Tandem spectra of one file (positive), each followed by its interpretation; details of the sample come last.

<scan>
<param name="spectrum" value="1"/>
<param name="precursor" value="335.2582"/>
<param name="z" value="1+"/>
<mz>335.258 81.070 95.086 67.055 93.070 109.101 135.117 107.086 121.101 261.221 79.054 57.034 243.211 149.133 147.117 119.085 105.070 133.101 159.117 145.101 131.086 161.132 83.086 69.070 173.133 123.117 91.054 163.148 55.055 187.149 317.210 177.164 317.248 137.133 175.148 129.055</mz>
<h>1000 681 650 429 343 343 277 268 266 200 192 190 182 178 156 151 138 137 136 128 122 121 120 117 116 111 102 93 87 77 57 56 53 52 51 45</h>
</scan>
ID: Composition C21H35O3+; not identified further. Estimated probability 1.00. Elutes at 6.0 min.
Fragment ions: 55.055: C4H7+ | 57.034: C3H5O+ | 67.055: C5H7+ | 69.070: C5H9+ | 79.054: C6H7+ | 81.070: C6H9+ | 83.086: C6H11+ | 91.054: C7H7+ | 93.070: C7H9+ | 95.086: C7H11+ | 105.070: C8H9+ | 107.086: C8H11+ | 109.101: C8H13+ | 119.085: C9H11+ | 123.117: C9H15+ | 129.055: C6H9O3+ | 137.133: C10H17+ | 149.133: C11H17+ | 159.117: C12H15+ | 161.132: C12H17+ | 163.148: C12H19+ | 173.133: C13H17+ | 175.148: C13H19+ | 177.164: C13H21+ | 187.149: C14H19+ | 243.211: C18H27+ | 261.221: C18H29O+ | 317.248: C21H33O2+ | 335.258: C21H35O3+ precursor

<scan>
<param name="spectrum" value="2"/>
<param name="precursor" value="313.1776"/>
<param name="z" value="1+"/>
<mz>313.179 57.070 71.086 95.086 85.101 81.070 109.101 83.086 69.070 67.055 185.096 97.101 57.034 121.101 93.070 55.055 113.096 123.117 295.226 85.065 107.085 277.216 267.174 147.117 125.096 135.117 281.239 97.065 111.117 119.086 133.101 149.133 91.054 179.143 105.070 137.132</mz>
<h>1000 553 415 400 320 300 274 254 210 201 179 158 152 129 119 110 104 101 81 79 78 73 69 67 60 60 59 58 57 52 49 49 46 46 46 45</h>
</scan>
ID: Composition C18H26NaO3+; not identified further. Another ion of the same compound would help confirm this. Estimated probability 0.98. Elutes at 6.0 min.
Fragment ions: 55.055: C4H7+ | 57.034: C3H5O+ | 57.070: C4H9+ | 67.055: C5H7+ | 69.070: C5H9+ | 71.086: C5H11+ | 81.070: C6H9+ | 83.086: C6H11+ | 85.065: C5H9O+ | 85.101: C6H13+ | 91.054: C7H7+ | 93.070: C7H9+ | 95.086: C7H11+ | 97.065: C6H9O+ | 97.101: C7H13+ | 105.070: C8H9+ | 107.085: C8H11+ | 109.101: C8H13+ | 111.117: C8H15+ | 113.096: C7H13O+ | 119.086: C9H11+ | 123.117: C9H15+ | 125.096: C8H13O+ | 137.132: C10H17+ | 149.133: C11H17+ | 179.143: C12H19O+ | 185.096: C13H13O+ | 313.179: C18H26NaO3+ precursor

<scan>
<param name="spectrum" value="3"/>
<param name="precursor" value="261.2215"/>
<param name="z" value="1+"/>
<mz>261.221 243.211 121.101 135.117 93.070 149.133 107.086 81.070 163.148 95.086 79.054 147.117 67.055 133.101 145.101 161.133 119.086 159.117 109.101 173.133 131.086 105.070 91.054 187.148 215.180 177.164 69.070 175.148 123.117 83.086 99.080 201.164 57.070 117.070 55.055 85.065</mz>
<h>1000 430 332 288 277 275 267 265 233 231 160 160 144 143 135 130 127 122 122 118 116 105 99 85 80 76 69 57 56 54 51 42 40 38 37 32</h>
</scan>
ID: Composition C18H29O+; not identified further. Estimated probability 1.00. Elutes at 6.0 min.
Fragment ions: 55.055: C4H7+ | 57.070: C4H9+ | 67.055: C5H7+ | 69.070: C5H9+ | 79.054: C6H7+ | 81.070: C6H9+ | 83.086: C6H11+ | 85.065: C5H9O+ | 91.054: C7H7+ | 93.070: C7H9+ | 95.086: C7H11+ | 99.080: C6H11O+ | 105.070: C8H9+ | 107.086: C8H11+ | 109.101: C8H13+ | 117.070: C9H9+ | 119.086: C9H11+ | 123.117: C9H15+ | 149.133: C11H17+ | 159.117: C12H15+ | 161.133: C12H17+ | 163.148: C12H19+ | 173.133: C13H17+ | 175.148: C13H19+ | 177.164: C13H21+ | 187.148: C14H19+ | 201.164: C15H21+ | 215.180: C16H23+ | 243.211: C18H27+ | 261.221: C18H29O+ precursor

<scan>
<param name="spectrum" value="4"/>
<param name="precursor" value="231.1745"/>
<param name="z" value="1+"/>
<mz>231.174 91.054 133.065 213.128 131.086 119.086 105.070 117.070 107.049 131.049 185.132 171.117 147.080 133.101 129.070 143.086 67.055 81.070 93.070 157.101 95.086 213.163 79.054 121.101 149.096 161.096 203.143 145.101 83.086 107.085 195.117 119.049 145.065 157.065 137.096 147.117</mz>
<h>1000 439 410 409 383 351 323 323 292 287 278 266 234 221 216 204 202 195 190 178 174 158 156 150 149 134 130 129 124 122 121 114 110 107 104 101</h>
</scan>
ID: Composition C16H23O+; not identified further. Estimated probability 0.99. Elutes at 6.0 min.
Fragment ions: 67.055: C5H7+ | 79.054: C6H7+ | 81.070: C6H9+ | 83.086: C6H11+ | 91.054: C7H7+ | 93.070: C7H9+ | 95.086: C7H11+ | 105.070: C8H9+ | 107.049: C7H7O+ | 107.085: C8H11+ | 117.070: C9H9+ | 119.049: C8H7O+ | 119.086: C9H11+ | 129.070: C10H9+ | 131.049: C9H7O+ | 133.065: C9H9O+ | 137.096: C9H13O+ | 143.086: C11H11+ | 145.065: C10H9O+ | 147.080: C10H11O+ | 149.096: C10H13O+ | 157.101: C12H13+ | 161.096: C11H13O+ | 171.117: C13H15+ | 185.132: C14H17+ | 203.143: C14H19O+ | 213.163: C16H21+ | 231.174: C16H23O+ precursor

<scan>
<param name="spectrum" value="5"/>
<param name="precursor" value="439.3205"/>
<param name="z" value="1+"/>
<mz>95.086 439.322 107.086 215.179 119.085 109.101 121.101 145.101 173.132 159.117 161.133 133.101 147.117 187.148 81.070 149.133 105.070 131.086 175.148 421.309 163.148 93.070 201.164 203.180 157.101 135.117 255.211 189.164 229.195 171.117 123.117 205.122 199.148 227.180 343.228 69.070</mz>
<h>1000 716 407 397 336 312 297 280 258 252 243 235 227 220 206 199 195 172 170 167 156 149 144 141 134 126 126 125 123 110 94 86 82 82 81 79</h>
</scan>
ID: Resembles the [M+H]+ spectrum of a known compound (CC(=CCCC(C)C1CCC2(C)C3=CCC4C(C)(C)C(=O)CCC4(C)C3CCC12C)C(=O)O, m/z 455.3520); the precursor differs by -CH4. 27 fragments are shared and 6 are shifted. So [M+H]+ of C29H42O3. Treat the relationship as a lead only. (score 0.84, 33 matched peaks). Elutes at 6.0 min.
Fragment ions: 69.070: C5H9+ | 81.070: C6H9+ | 93.070: C7H9+ | 95.086: C7H11+ | 105.070: C8H9+ | 107.086: C8H11+ | 109.101: C8H13+ | 119.085: C9H11+ | 123.117: C9H15+ | 149.133: C11H17+ | 157.101: C12H13+ | 159.117: C12H15+ | 161.133: C12H17+ | 163.148: C12H19+ | 171.117: C13H15+ | 173.132: C13H17+ | 175.148: C13H19+ | 187.148: C14H19+ | 189.164: C14H21+ | 199.148: C15H19+ | 201.164: C15H21+ | 203.180: C15H23+ | 205.122: C13H17O2+ | 215.179: C16H23+ | 421.309: C29H41O2+ | 439.322: C29H43O3+ precursor

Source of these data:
Source given for the study: environmental samples
Acquired on: Q Exactive
Method: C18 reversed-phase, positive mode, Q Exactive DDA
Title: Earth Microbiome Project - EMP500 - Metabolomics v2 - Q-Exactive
